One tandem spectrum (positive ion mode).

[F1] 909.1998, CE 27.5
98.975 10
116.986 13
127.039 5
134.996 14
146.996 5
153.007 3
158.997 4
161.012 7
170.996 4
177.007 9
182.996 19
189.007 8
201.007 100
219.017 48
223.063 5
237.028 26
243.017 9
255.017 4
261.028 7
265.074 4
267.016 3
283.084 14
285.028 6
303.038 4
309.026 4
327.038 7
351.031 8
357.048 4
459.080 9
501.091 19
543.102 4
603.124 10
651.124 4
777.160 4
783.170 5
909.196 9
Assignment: No confident match or formula.

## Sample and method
Species named by the depositors: Glycine max
MS platform: Q Exactive
Project: Reference metabolome of Glycine max, several tissues, redundant spectra removed
